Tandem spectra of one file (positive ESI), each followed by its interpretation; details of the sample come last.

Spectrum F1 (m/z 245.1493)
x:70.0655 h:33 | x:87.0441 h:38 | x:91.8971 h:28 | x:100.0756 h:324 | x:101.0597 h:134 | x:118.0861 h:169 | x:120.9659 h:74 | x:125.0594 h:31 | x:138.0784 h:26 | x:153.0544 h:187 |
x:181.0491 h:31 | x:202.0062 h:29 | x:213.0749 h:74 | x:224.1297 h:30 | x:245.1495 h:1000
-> The ion is C11H21N2O4+. Class: Carboxylic acids and derivatives. (p = 0.98). Retention time: 0.5 min.

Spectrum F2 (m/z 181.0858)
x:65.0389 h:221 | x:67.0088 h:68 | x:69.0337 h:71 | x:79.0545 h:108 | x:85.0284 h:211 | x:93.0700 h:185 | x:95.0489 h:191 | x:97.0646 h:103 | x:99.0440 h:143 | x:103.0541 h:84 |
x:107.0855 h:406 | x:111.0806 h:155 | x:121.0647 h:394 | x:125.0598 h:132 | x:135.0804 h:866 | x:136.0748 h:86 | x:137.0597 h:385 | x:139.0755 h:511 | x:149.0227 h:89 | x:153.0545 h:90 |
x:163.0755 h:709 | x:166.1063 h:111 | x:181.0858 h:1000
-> Main product ions: 163.0755 C10H11O2+, 139.0755 C8H11O2+, 135.0804 C9H11O+, 107.0855 C8H11+. Level 3: related to the [M+H-H2O]+ ion of 3,4-dihydroxyphenylglycol, OCC(O)c1ccc(O)c(O)c1, with +C2H4 (+28.0313 Da). (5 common, 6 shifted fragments) That gives C10H13O3+. The link is tentative. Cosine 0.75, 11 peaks. Retention time: 0.6 min.

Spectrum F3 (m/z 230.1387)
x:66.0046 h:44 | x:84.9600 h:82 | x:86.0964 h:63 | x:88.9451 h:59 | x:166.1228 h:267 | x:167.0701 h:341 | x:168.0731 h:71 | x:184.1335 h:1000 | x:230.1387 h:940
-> Likely formula C11H19NO4 ([M+H]+, ion C11H20NO4+). Class: Carboxylic acids and derivatives. (p = 0.94). Retention time: 0.8 min.
Possible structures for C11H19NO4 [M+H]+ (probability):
- 1-(5-carboxypentyl)pyrrolidine-2-carboxylic acid, O=C(O)CCCCCN1CCCC1C(=O)O (0.24)
- CC(C)CC(C(=O)O)N1CCCC1C(=O)O (0.13)
- O=C(O)CCCC(NC1CCCC1)C(=O)O (0.05)
- C=CCCCNC(CCCC(=O)O)C(=O)O (in silico) (0.03)
- other (0.55)

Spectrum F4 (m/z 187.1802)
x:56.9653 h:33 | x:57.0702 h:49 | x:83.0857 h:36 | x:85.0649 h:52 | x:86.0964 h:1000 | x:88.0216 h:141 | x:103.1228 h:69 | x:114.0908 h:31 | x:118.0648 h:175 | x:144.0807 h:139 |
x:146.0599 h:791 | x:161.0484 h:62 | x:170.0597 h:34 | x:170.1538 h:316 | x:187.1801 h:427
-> Likely formula C10H22N2O ([M+H]+, ion C10H23N2O+). Class: Carboximidic acids and derivatives. (p = 0.99). Retention time: 0.9 min.
Possible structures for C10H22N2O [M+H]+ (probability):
- C5:0 Cadaverine, CCCCC(=O)NCCCCCN (in silico) (0.08)
- N-(5-aminopentyl)-3-methylbutanamide, CC(C)CC(=O)NCCCCCN (in silico) (0.04)
- other (0.88)

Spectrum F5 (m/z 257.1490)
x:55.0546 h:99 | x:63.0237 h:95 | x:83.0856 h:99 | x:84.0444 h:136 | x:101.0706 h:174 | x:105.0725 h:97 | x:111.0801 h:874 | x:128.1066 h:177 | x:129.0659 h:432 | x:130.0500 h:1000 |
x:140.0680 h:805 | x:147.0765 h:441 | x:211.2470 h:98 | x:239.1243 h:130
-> The ion is C12H21N2O4+. Class: Carboxylic acids and derivatives. (p = 1.00). Retention time: 1.4 min.

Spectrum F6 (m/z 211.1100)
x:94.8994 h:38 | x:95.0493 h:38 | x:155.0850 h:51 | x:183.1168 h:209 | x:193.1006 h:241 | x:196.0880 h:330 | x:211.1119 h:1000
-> The ion is C15H15O+. (p = 1.00). Retention time: 1.6 min.

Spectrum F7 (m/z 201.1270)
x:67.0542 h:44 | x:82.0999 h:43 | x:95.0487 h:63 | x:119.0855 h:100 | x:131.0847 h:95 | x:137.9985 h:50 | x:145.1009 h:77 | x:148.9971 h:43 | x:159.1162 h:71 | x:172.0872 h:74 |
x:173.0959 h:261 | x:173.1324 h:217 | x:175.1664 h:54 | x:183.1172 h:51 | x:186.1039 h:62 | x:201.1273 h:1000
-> The ion is C14H17O+. (p = 0.99). Retention time: 1.6 min.

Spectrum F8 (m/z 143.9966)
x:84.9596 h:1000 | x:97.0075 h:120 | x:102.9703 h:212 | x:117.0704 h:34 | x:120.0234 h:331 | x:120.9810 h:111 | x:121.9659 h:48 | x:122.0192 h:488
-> No confident match or formula. Retention time: 1.8 min.

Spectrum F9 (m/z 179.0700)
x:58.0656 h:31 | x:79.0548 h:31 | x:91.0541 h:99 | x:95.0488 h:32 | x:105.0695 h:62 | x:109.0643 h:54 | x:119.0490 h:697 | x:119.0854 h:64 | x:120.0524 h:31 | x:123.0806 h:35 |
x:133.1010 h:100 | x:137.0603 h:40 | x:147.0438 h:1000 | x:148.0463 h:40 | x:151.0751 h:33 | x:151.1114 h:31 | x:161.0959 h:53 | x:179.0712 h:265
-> The ion is C10H11O3+. (p = 1.00). Retention time: 2.0 min.

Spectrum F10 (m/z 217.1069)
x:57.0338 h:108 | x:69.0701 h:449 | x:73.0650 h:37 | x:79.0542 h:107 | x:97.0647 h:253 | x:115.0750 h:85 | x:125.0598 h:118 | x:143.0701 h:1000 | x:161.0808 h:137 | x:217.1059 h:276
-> Tentative composition C10H17O5+. (p = 0.59). Retention time: 2.1 min.

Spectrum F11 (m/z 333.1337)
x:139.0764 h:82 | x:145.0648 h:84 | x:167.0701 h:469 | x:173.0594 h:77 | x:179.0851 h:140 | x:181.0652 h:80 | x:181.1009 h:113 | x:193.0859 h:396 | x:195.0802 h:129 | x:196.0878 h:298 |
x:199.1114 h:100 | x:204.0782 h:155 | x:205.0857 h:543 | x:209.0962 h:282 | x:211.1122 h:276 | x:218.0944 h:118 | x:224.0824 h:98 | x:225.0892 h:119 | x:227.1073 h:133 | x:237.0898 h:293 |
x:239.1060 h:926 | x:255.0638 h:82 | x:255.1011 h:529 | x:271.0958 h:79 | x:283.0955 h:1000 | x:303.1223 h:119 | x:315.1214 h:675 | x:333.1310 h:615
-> Not annotated. Retention time: 2.4 min.

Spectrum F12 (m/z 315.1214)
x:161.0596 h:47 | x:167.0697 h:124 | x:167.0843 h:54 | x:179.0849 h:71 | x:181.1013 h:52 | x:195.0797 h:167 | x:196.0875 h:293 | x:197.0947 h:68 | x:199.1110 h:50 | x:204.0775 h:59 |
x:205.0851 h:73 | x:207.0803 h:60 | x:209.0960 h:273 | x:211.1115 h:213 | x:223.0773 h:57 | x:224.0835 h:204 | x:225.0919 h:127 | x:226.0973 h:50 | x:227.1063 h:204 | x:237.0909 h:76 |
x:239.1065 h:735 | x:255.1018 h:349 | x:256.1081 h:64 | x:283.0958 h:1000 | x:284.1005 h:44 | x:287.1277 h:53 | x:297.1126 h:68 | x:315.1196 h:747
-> No annotation. Retention time: 2.4 min.

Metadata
Organism: Homo sapiens
MS platform: Q Exactive
Time: visit 1
Method: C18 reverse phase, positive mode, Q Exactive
Material: stool
Extract: ethanol-water (9:1)
Treatment: sleep restriction/sleep loss
Title: ONR Primary - Stool
MassIVE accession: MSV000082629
